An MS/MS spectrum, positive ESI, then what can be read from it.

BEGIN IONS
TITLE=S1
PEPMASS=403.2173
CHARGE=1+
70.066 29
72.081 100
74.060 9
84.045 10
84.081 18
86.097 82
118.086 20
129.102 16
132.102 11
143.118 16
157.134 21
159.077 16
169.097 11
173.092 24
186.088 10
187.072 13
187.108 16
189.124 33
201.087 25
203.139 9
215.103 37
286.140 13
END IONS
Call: Peaks explained: 215.103 C9H15N2O4+, 86.097 C5H12N+, 72.081 C4H10N+. Likely formula C17H30N4O7 ([M+H]+, ion C17H31N4O7+). (p = 0.90). tR 1.1 min.

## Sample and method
Species: Mus musculus
Instrument: QExactive
Time: 1 week
Material: feces
Strain: DBA/2J
Title: Mouse Paroxetine administration
